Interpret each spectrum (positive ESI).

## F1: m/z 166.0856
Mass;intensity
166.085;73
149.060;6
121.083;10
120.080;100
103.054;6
C9H11NO2, seen as [M+H]+. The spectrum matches Phenylalanine, NC(Cc1ccccc1)C(=O)O (MSI level 2). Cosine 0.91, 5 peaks. It comes off at 50 s.
Peaks: 166.085 precursor; 149.060 C9H9O2+ (NH3 lost); 120.080 C8H10N+ (CH2O2 lost); 103.054 C8H7+ (CH5NO2 lost)

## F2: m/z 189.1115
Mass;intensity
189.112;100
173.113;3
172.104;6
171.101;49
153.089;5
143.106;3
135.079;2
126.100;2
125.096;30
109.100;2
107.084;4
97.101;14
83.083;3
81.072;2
Azelaic acid, C9H16O4, [M+H]+, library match (level 2). SMILES O=C(O)CCCCCCCC(=O)O Shorthand FA 9:1;O2. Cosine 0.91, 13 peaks. It comes off at 194 s.
Peaks: 189.112 precursor; 171.101 C9H15O3+ (H2O lost); 143.106 C8H15O2+ (CH2O2 lost); 135.079 C9H11O+ (3 H2O lost); 125.096 C8H13O+ (CH2O2 + H2O lost); 109.100 C8H13+ (CH4O4 lost); 97.101 C7H13+ (C2H4O4 lost)

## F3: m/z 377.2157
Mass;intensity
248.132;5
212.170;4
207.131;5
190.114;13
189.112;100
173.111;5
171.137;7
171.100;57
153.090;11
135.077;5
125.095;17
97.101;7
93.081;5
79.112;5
The ion is C18H33O8+. It comes off at 194 s.
Peaks: 189.112 C9H17O4+ (C9H16O4 lost); 171.137 C10H19O2+; 171.100 C9H15O3+; 153.090 C9H13O2+; 125.095 C8H13O+; 97.101 C7H13+

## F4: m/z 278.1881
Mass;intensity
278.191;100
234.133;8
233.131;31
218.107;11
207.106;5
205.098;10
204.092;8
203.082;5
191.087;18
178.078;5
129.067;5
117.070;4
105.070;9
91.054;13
The ion is C20H24N+. It comes off at 263 s.
Peaks: 278.191 precursor; 233.131 C18H17+ (C2H7N lost); 218.107 C17H14+•; 204.092 C16H12+•; 178.078 C14H10+•; 117.070 C9H9+ (C11H15N lost); 105.070 C8H9+ (C12H15N lost); 91.054 C7H7+ (C13H17N lost)
Ranked candidates for C20H23N [M+H]+: Amitriptyline, CN(C)CCC=C1c2ccccc2CCc2ccccc21 0.06; Maprotiline, CNCCCC12CCC(c3ccccc31)c1ccccc12 0.03; CN(C)CCCC1c2ccccc2C=Cc2ccccc21 0.03; not listed 0.88

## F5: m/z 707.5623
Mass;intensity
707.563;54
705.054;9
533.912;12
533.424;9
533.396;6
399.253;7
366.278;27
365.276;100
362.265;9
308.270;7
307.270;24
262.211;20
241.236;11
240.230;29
The ion is C38H76N4NaO6+. Likely class: Carboxylic acids and derivatives. It comes off at 291 s.
Peaks: 707.563 precursor; 308.270 C18H34N3O+; 262.211 C12H28N3O3+

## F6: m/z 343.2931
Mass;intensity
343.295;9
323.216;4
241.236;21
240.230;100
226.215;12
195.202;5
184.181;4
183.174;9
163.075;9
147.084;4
The ion is C19H39N2O3+. Likely class: Carboxylic acids and derivatives. It comes off at 306 s.
Peaks: 343.295 precursor; 240.230 C15H30NO+ (C4H9NO2 lost); 226.215 C14H28NO+ (C5H11NO2 lost); 183.174 C12H23O+ (C7H16N2O2 lost); 163.075 C10H11O2+ (C9H28N2O lost)

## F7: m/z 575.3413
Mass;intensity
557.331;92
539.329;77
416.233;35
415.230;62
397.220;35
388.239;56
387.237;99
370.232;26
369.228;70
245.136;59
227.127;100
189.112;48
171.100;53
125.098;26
Ion C29H51O11+, likely [M+H]+ of C29H50O11; structure open. It comes off at 319 s.
Peaks: 557.331 C29H49O10+ (H2O lost); 415.230 C21H35O8+ (C8H16O3 lost); 397.220 C21H33O7+ (C8H18O4 lost); 387.237 C20H35O7+ (C9H16O4 lost); 369.228 C20H33O6+; 245.136 C12H21O5+; 227.127 C12H19O4+; 189.112 C9H17O4+; 171.100 C9H15O3+

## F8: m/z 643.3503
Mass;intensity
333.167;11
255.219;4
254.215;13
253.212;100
The ion is C28H60NaO10S2+. Likely class: Organic sulfuric acids and derivatives. It comes off at 337 s.
Peaks: 253.212 C14H30NaO2+
Ranked candidates for C14H30O5S [2M+Na]+: C12-ae1s (tentative), CCCCCCCCCCCCOCCOS(=O)(=O)O 0.30; not listed 0.70

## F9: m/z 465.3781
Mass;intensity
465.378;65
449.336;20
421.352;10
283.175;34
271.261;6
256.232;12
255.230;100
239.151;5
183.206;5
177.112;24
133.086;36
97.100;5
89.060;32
Ion C25H53O7+, likely [M+H]+ of C25H52O7; structure open. Likely class: Organooxygen compounds. It comes off at 430 s.
Peaks: 465.378 precursor; 421.352 C23H49O6+ (C2H4O lost); 283.175 C12H27O7+ (C13H26 lost); 271.261 C17H35O2+ (C8H18O5 lost); 255.230 C16H31O2+; 97.100 C7H13+
Ranked candidates for C25H52O7 [M+H]+: CCCCCCCCCCCCCOCCOCCOCCOCCOCCOCCO 0.26; CC(C)CCCCCCCCCCOCCOCCOCCOCCOCCOCCO 0.04; not listed 0.70

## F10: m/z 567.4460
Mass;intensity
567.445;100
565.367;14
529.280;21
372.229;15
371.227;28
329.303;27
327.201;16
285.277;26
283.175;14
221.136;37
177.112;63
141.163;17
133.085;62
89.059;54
Ion C30H63O9+, likely [M+H]+ of C30H62O9; structure open. It comes off at 448 s.
Peaks: 567.445 precursor; 371.227 C16H35O9+ (C14H28 lost); 329.303 C20H41O3+; 327.201 C14H31O8+; 285.277 C18H37O2+; 283.175 C12H27O7+; 221.136 C10H21O5+; 177.112 C8H17O4+; 141.163 C10H21+; 133.085 C6H13O3+; 89.059 C4H9O2+
Ranked candidates for C30H62O9 [M+H]+: CCCCCCCCCCCCCCOCCOCCOCCOCCOCCOCCOCCOCCO 0.49; not listed 0.51

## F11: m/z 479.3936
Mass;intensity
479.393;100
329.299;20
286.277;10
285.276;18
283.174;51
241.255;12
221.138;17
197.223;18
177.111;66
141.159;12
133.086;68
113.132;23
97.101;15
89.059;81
Ion C26H55O7+, likely [M+H]+ of C26H54O7; structure open. It comes off at 449 s.
Peaks: 479.393 precursor; 285.276 C18H37O2+ (C8H18O5 lost); 283.174 C12H27O7+ (C14H28 lost); 113.132 C8H17+; 97.101 C7H13+
Ranked candidates for C26H54O7 [M+H]+: 3,6,9,12,15,18-Hexaoxadotriacontan-1-ol, CCCCCCCCCCCCCCOCCOCCOCCOCCOCCOCCO 0.47; not listed 0.53

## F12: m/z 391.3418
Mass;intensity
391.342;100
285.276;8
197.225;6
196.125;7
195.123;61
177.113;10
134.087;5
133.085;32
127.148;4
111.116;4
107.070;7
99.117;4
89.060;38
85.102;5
The ion is C22H47O5+. It comes off at 452 s.
Peaks: 391.342 precursor; 197.225 C14H29+ (C8H18O5 lost); 195.123 C8H19O5+ (C14H28 lost); 127.148 C9H19+; 111.116 C8H15+; 107.070 C4H11O3+; 99.117 C7H15+; 85.102 C6H13+

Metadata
Sample origin: Homo sapiens
Acquired on: maXis
Material: skin swab, palm
Clinical group: healthy
Method: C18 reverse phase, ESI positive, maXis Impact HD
Extract: ethanol-water (1:1)
Dataset: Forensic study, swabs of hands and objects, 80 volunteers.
Keywords: Forensic, Objects, Human habitat, Hands, Skin, Swab
